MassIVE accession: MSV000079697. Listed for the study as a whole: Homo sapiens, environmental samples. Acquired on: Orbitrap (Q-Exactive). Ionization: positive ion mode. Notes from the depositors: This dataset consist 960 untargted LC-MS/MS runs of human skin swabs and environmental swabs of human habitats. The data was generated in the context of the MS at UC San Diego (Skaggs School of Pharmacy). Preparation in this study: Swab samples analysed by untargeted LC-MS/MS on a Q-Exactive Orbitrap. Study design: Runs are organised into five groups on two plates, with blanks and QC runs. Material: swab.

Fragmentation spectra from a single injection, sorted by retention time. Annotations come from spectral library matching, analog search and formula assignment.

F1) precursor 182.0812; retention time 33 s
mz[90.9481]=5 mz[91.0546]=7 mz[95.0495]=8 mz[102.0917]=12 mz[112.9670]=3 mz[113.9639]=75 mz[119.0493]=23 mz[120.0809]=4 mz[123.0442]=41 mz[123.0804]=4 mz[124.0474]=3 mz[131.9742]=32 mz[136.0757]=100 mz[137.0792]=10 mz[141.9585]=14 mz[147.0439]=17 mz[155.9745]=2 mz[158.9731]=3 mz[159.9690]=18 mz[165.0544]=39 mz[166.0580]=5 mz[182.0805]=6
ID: The ion is C9H12NO3+.
Peak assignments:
  182.0805 precursor
  165.0544 C9H9O3+ (loss of NH3)
  147.0439 C9H7O2+ (loss of H2O + NH3)
  136.0757 C8H10NO+ (loss of CH2O2)
  123.0442 C7H7O2+ (loss of C2H5NO)
  120.0809 C8H10N+ (loss of CH2O3)
  119.0493 C8H7O+ (loss of CH5NO2)
  95.0495 C6H7O+ (loss of C3H5NO2)
  91.0546 C7H7+ (loss of C2H5NO3)

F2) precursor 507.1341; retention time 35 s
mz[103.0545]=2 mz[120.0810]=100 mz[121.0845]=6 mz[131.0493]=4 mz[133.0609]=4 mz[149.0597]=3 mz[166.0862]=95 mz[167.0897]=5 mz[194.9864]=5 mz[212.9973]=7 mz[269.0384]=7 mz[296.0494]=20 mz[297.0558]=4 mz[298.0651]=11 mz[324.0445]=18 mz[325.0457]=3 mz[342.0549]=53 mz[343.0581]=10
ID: Unassigned.

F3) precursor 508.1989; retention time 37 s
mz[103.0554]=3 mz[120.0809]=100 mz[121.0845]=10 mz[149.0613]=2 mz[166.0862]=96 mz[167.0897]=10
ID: Unassigned.

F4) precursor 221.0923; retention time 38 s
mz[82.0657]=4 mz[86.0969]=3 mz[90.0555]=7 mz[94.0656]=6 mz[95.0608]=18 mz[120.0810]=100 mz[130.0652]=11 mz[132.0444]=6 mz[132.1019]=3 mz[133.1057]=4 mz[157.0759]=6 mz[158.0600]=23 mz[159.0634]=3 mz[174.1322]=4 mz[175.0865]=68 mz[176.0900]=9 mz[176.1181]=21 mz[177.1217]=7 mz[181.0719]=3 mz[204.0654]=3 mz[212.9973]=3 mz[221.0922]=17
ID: Ion C11H13N2O3+, likely [M+H]+ of C11H12N2O3; structure open.
Candidates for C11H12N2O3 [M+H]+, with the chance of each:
  Oxindolylalanine, NC(CC1C(=O)Nc2ccccc21)C(=O)O: 0.33
  O=C(O)C1CC2c3ccccc3NOC2N1: 0.03
  not listed: 0.64
Peak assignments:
  221.0922 precursor
  175.0865 C10H11N2O+ (loss of CH2O2)
  158.0600 C10H8NO+ (loss of CH5NO2)
  157.0759 C10H9N2+ (loss of CH2O2 + H2O)
  132.0444 C8H6NO+ (loss of C3H7NO2)
  130.0652 C9H8N+ (loss of C2H5NO3)
  120.0810 C8H10N+ (loss of C3H3NO3)
  95.0608 C5H7N2+ (loss of C6H6O3)
  94.0656 C6H8N+ (loss of C5H5NO3)
  90.0555 C3H8NO2+ (loss of C8H5NO)
  82.0657 C5H8N+ (loss of C6H5NO3)

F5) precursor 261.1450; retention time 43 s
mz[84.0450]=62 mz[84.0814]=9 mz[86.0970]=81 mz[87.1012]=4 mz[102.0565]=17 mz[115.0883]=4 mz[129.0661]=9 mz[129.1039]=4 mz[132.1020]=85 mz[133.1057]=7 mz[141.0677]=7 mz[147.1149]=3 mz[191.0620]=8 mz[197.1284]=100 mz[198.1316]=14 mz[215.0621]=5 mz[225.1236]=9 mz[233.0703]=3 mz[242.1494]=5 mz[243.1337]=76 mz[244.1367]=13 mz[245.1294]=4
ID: Ion C11H21N2O5+, likely [M+H]+ of C11H20N2O5; structure open.
Candidates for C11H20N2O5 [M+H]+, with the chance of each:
  glutamylisoleucine, CCC(C)C(NC(=O)C(N)CCC(=O)O)C(=O)O: 0.43
  Glu-Leu, CC(C)CC(NC(=O)C(N)CCC(=O)O)C(=O)O: 0.03
  gamma-Glu-Ile, CCC(C)C(NC(=O)CCC(N)C(=O)O)C(=O)O: 0.03
  not listed: 0.51
Peak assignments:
  243.1337 C11H19N2O4+ (loss of H2O)
  225.1236 C11H17N2O3+ (loss of 2 H2O)
  197.1284 C10H17N2O2+ (loss of CH2O2 + H2O)
  132.1020 C6H14NO2+ (loss of C5H7NO3)
  129.0661 C5H9N2O2+ (loss of C6H12O3)
  86.0970 C5H12N+ (loss of C6H9NO5)
  84.0814 C5H10N+ (loss of C6H11NO5)
  84.0450 C4H6NO+ (loss of C7H15NO4)

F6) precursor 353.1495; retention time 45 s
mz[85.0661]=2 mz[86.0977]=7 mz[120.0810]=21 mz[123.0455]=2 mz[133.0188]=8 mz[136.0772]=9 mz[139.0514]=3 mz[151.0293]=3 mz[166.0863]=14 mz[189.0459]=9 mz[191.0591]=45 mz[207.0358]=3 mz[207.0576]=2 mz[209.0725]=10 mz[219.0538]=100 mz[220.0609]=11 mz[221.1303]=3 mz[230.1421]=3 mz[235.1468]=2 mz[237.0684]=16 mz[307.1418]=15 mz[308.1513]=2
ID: No confident match or formula.

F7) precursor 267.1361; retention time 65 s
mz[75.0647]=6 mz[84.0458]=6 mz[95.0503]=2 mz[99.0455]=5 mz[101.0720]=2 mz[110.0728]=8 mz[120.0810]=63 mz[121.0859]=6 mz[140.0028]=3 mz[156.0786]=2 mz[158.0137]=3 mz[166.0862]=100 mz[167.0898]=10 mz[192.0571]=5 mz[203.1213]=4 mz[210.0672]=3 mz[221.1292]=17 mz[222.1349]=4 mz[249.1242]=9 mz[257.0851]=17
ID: No confident match or formula.

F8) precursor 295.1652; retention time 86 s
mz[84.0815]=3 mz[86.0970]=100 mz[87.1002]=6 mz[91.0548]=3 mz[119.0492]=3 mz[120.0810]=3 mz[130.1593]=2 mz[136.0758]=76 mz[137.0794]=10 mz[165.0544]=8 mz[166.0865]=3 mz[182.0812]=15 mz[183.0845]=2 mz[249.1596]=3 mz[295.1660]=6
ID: Putatively Ile-Tyr (C15H22N2O4, [M+H]+): CC(CC)C(N)C(=O)NC(Cc1ccc(O)cc1)C(=O)O Regioisomers cannot be ruled out by MS2.
Peak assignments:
  295.1660 precursor
  249.1596 C14H21N2O2+ (loss of CH2O2)
  182.0812 C9H12NO3+ (loss of C6H11NO)
  165.0544 C9H9O3+ (loss of C6H14N2O)
  136.0758 C8H10NO+ (loss of C7H13NO3)
  120.0810 C8H10N+ (loss of C7H13NO4)
  119.0492 C8H7O+ (loss of C7H16N2O3)
  91.0548 C7H7+
  86.0970 C5H12N+
  84.0815 C5H10N+

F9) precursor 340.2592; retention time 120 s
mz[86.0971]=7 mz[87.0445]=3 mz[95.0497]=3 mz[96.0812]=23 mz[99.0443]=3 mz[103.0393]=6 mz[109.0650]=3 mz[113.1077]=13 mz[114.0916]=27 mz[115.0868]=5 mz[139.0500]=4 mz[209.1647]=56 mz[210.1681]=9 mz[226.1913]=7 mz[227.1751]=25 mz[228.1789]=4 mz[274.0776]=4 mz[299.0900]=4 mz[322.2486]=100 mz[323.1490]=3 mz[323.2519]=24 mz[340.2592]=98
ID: Ion C18H34N3O3+, likely [M+H]+ of C18H33N3O3; structure open.
Candidates, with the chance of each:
  O=C1CCCCCNC(=O)CCCCCNC(=O)CCCCCN1 as [M+H]+: 0.47
  6-[6-(6-aminohexanoylamino)hexanoylamino]hexanoic acid, NCCCCCC(=O)NCCCCCC(=O)NCCCCCC(=O)O as [M+H-H2O]+: 0.09
  not listed: 0.44
Peak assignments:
  340.2592 precursor
  322.2486 C18H32N3O2+ (loss of H2O)
  227.1751 C12H23N2O2+ (loss of C6H11NO)
  226.1913 C12H24N3O+ (loss of C6H10O2)
  209.1647 C12H21N2O+ (loss of C6H13NO2)
  139.0500 C6H7N2O2+
  115.0868 C5H11N2O+
  114.0916 C6H12NO+
  113.1077 C6H13N2+
  103.0393 C4H7O3+
  96.0812 C6H10N+
  86.0971 C5H12N+

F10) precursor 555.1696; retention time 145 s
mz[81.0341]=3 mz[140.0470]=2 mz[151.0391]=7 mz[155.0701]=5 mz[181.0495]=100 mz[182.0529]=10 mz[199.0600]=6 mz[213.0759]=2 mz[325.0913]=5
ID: Ion C25H31O14+, likely [M+H]+ of C25H30O14; structure open.
Peak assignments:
  325.0913 C15H17O8+
  199.0600 C9H11O5+
  181.0495 C9H9O4+
  155.0701 C8H11O3+
  151.0391 C8H7O3+

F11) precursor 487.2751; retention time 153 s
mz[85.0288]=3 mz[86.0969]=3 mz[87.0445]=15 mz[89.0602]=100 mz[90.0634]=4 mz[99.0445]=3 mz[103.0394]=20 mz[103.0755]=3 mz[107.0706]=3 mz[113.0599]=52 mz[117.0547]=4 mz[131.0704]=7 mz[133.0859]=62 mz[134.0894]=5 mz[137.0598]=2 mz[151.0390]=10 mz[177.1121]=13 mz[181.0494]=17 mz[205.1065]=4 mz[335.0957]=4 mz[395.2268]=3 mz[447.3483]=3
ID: Ion C21H43O12+, likely [M+H]+ of C21H42O12; structure open.
Candidates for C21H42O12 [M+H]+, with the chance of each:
  O=C(O)CCOCCOCCOCCOCCOCCOCCOCCOCCOCCO: 0.20
  COC(=O)COCCOCCOCCOCCOCCOCCOCCOCCOCCO: 0.09
  O=COCCOCCOCCOCCOCCOCCOCCOCCOCCOCCO (in silico): 0.06
  not listed: 0.65
Peak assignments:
  205.1065 C9H17O5+
  181.0494 C9H9O4+
  177.1121 C8H17O4+
  151.0390 C8H7O3+
  133.0859 C6H13O3+
  131.0704 C6H11O3+
  117.0547 C5H9O3+
  113.0599 C6H9O2+
  103.0394 C4H7O3+
  89.0602 C4H9O2+
  87.0445 C4H7O2+

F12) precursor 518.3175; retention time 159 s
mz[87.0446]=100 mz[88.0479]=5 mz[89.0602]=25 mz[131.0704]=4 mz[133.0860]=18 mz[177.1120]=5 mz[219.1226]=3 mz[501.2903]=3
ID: Level 3: related to the [M+NH4]+ ion of undecaethylene glycol, OCCOCCOCCOCCOCCOCCOCCOCCOCCOCCOCCO, with -H2 (-2.0157 Da). (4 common, 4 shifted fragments) Likely C22H44O12, observed as [M+NH4]+. Probably two fewer hydrogens (one more ring or double bond); the site is not known. The scaffold is a hypothesis.
Peak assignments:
  501.2903 C22H45O12+ (loss of NH3)
  219.1226 C10H19O5+
  177.1120 C8H17O4+
  133.0860 C6H13O3+
  131.0704 C6H11O3+
  89.0602 C4H9O2+
  87.0446 C4H7O2+

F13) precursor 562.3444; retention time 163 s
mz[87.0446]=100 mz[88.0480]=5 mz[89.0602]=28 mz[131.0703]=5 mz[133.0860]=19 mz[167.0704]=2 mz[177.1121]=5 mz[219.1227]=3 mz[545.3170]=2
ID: Ion C24H52NO13+, likely [M+NH4]+ of C24H48O13; structure open. Likely class: Organooxygen compounds.
Candidates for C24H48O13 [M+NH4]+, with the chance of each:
  CC(=O)OCCOCCOCCOCCOCCOCCOCCOCCOCCOCCOCCO (in silico): 0.22
  not listed: 0.78
Peak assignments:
  177.1121 C8H17O4+
  133.0860 C6H13O3+
  131.0703 C6H11O3+
  89.0602 C4H9O2+
  87.0446 C4H7O2+

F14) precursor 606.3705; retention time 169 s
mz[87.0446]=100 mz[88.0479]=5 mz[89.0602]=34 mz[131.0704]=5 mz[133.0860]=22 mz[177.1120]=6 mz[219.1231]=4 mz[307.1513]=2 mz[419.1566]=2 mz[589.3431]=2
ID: Ion C26H56NO14+, likely [M+NH4]+ of C26H52O14; structure open.
Candidates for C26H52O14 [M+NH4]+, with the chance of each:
  CC(=O)OCCOCCOCCOCCOCCOCCOCCOCCOCCOCCOCCOCCO (in silico): 0.23
  not listed: 0.77
Peak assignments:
  177.1120 C8H17O4+
  133.0860 C6H13O3+
  131.0704 C6H11O3+
  89.0602 C4H9O2+
  87.0446 C4H7O2+

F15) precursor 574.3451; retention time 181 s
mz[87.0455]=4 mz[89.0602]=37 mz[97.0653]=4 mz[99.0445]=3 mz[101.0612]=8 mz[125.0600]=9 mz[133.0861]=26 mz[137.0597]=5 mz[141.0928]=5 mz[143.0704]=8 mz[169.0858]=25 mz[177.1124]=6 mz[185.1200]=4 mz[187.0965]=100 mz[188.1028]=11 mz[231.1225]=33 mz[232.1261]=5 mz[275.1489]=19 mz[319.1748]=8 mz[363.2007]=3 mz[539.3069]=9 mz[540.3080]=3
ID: Ion C25H52NO13+, likely [M+NH4]+ of C25H48O13; structure open.
Candidates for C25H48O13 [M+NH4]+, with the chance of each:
  O=C(O)CCCCCC(=O)OCCOCCOCCOCCOCCOCCOCCOCCOCCO (in silico): 0.19
  not listed: 0.81
Peak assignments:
  539.3069 C25H47O12+ (loss of H2O + NH3)
  275.1489 C13H23O6+
  231.1225 C11H19O5+
  187.0965 C9H15O4+
  177.1124 C8H17O4+
  169.0858 C9H13O3+
  143.0704 C7H11O3+
  137.0597 C8H9O2+
  133.0861 C6H13O3+
  125.0600 C7H9O2+
  89.0602 C4H9O2+

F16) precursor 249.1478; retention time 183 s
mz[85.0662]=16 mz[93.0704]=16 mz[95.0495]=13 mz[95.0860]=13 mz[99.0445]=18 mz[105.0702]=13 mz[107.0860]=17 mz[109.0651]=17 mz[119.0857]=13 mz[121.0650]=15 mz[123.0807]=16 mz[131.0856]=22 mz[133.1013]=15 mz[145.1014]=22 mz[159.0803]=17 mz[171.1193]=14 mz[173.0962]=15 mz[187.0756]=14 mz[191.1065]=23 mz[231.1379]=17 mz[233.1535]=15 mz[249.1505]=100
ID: No annotation.

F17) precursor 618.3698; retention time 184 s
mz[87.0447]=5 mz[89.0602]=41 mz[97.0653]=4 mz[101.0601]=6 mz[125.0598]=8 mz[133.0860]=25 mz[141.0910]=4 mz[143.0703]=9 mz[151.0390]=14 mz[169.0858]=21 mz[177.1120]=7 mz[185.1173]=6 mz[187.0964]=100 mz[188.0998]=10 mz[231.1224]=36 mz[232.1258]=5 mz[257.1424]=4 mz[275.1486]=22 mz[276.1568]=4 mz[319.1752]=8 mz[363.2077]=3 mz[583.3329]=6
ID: Ion C27H56NO14+, likely [M+NH4]+ of C27H52O14; structure open.
Candidates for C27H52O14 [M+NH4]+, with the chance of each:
  O=C(O)CCCCCC(=O)OCCOCCOCCOCCOCCOCCOCCOCCOCCOCCO (in silico): 0.16
  not listed: 0.84
Peak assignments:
  583.3329 C27H51O13+ (loss of H2O + NH3)
  319.1752 C15H27O7+
  275.1486 C13H23O6+
  231.1224 C11H19O5+
  187.0964 C9H15O4+
  185.1173 C10H17O3+
  177.1120 C8H17O4+
  169.0858 C9H13O3+
  151.0390 C8H7O3+
  143.0703 C7H11O3+
  133.0860 C6H13O3+
  125.0598 C7H9O2+
  101.0601 C5H9O2+
  89.0602 C4H9O2+
  87.0447 C4H7O2+

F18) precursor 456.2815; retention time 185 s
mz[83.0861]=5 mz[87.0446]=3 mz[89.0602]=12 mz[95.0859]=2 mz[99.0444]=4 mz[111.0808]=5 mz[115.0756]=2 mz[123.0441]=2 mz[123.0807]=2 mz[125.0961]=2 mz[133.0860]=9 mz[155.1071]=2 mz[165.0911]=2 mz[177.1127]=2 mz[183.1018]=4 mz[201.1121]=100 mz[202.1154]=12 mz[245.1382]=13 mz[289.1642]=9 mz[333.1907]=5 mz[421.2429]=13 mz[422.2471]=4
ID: Ion C20H42NO10+, likely [M+NH4]+ of C20H38O10; structure open.
Candidates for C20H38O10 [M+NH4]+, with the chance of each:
  O=C(O)CCCCCCC(=O)OCCOCCOCCOCCOCCOCCO (in silico): 0.18
  not listed: 0.82
Peak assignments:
  421.2429 C20H37O9+ (loss of H2O + NH3)
  245.1382 C12H21O5+
  201.1121 C10H17O4+
  183.1018 C10H15O3+
  133.0860 C6H13O3+
  111.0808 C7H11O+
  99.0444 C5H7O2+
  89.0602 C4H9O2+
  83.0861 C6H11+

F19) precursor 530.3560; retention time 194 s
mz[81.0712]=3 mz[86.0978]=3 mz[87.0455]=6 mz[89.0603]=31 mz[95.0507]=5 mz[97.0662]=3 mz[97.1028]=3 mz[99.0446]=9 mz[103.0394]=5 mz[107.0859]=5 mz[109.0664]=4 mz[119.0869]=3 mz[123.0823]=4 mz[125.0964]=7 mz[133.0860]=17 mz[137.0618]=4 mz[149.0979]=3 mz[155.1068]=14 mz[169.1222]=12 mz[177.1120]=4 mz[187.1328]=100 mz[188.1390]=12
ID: Ion C24H52NO11+, likely [M+NH4]+ of C24H48O11; structure open. Likely class: Fatty Acyls.
Candidates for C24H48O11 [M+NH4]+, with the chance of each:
  O=C(CCCCCCCO)OCCOCCOCCOCCOCCOCCOCCOCCO (in silico): 0.20
  not listed: 0.80
Peak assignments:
  187.1328 C10H19O3+
  177.1120 C8H17O4+
  169.1222 C10H17O2+
  155.1068 C9H15O2+
  133.0860 C6H13O3+
  125.0964 C8H13O+
  107.0859 C8H11+
  103.0394 C4H7O3+
  99.0446 C5H7O2+
  89.0603 C4H9O2+

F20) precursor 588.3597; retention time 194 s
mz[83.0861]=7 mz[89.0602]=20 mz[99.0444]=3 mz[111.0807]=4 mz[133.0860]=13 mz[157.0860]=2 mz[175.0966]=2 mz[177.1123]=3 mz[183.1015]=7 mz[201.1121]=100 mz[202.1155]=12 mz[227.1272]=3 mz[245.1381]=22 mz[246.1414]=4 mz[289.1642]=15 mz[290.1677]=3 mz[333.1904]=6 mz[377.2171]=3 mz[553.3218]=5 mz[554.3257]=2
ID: Ion C26H54NO13+, likely [M+NH4]+ of C26H50O13; structure open. Likely class: Fatty Acyls.
Candidates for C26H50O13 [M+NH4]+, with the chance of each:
  O=C(CCCCCCC(=O)OCCOCCOCCOCCOCCO)OCCOCCOCCOCCO (in silico): 0.19
  not listed: 0.81
Peak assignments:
  553.3218 C26H49O12+ (loss of H2O + NH3)
  289.1642 C14H25O6+
  245.1381 C12H21O5+
  201.1121 C10H17O4+
  183.1015 C10H15O3+
  133.0860 C6H13O3+
  111.0807 C7H11O+
  89.0602 C4H9O2+
  83.0861 C6H11+

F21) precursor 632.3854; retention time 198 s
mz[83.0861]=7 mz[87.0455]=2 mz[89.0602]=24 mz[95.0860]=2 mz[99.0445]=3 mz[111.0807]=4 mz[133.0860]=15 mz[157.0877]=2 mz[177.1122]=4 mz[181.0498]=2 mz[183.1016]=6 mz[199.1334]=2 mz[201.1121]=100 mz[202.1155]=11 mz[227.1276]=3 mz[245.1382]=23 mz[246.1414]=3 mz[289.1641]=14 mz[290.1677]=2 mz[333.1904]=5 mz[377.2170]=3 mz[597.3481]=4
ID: Ion C28H58NO14+, likely [M+NH4]+ of C28H54O14; structure open.
Candidates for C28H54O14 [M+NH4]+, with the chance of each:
  O=C(CCCCCCC(=O)OCCOCCOCCOCCOCCO)OCCOCCOCCOCCOCCO (in silico): 0.13
  O=C(O)CCCCCCC(=O)OCCOCCOCCOCCOCCOCCOCCOCCOCCOCCO (in silico): 0.06
  not listed: 0.81
Peak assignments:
  333.1904 C16H29O7+
  289.1641 C14H25O6+
  245.1382 C12H21O5+
  201.1121 C10H17O4+
  183.1016 C10H15O3+
  177.1122 C8H17O4+
  133.0860 C6H13O3+
  89.0602 C4H9O2+
  83.0861 C6H11+

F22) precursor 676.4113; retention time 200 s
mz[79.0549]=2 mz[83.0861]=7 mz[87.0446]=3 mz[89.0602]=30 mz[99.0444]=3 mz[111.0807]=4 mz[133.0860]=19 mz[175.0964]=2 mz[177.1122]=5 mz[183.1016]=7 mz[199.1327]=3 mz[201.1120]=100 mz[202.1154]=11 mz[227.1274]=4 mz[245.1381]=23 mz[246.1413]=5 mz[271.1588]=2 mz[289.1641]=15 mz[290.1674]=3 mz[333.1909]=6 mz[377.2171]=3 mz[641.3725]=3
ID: Ion C30H62NO15+, likely [M+NH4]+ of C30H58O15; structure open.
Candidates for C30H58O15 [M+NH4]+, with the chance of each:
  O=C(O)CCCCCCC(=O)OCCOCCOCCOCCOCCOCCOCCOCCOCCOCCOCCO (in silico): 0.07
  O=C(CCCCCCC(=O)OCCOCCOCCOCCOCCOCCO)OCCOCCOCCOCCOCCO (in silico): 0.04
  not listed: 0.89
Peak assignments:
  333.1909 C16H29O7+
  289.1641 C14H25O6+
  245.1381 C12H21O5+
  201.1120 C10H17O4+
  183.1016 C10H15O3+
  177.1122 C8H17O4+
  133.0860 C6H13O3+
  111.0807 C7H11O+
  89.0602 C4H9O2+
  83.0861 C6H11+

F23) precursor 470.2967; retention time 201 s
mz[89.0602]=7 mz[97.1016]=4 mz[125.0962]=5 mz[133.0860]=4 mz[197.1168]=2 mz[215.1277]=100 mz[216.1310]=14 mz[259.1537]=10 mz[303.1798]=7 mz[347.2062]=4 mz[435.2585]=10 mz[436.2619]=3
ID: Ion C21H44NO10+, likely [M+NH4]+ of C21H40O10; structure open.
Candidates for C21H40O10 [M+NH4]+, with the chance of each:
  O=C(O)CCCCCCCC(=O)OCCOCCOCCOCCOCCOCCO (in silico): 0.21
  not listed: 0.79
Peak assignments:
  435.2585 C21H39O9+ (loss of H2O + NH3)
  215.1277 C11H19O4+
  125.0962 C8H13O+
  89.0602 C4H9O2+

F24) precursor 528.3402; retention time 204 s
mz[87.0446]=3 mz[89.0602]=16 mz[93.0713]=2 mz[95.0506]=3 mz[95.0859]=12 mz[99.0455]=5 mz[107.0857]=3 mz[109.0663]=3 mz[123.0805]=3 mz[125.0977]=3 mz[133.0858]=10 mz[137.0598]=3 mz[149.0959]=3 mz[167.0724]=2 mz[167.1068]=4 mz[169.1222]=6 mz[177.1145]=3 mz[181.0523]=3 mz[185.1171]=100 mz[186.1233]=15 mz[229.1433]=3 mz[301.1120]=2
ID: Ion C24H50NO11+, likely [M+NH4]+ of C24H46O11; structure open.
Peak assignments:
  185.1171 C10H17O3+
  169.1222 C10H17O2+
  133.0858 C6H13O3+
  95.0859 C7H11+
  89.0602 C4H9O2+

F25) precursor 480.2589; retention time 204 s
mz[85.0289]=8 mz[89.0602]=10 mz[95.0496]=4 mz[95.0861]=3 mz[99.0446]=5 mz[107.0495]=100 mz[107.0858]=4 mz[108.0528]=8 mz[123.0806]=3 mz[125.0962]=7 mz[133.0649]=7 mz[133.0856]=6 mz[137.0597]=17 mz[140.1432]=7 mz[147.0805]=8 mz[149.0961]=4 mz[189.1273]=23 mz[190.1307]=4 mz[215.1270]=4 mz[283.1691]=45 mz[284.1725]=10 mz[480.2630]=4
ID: The ion is C25H38NO8+.
Peak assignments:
  480.2630 precursor
  283.1691 C19H23O2+ (loss of C6H15NO6)
  215.1270 C11H19O4+
  189.1273 C13H17O+
  147.0805 C10H11O+
  137.0597 C8H9O2+
  133.0856 C6H13O3+
  133.0649 C9H9O+
  125.0962 C8H13O+
  107.0858 C8H11+
  107.0495 C7H7O+
  99.0446 C5H7O2+
  89.0602 C4H9O2+
  85.0289 C4H5O2+
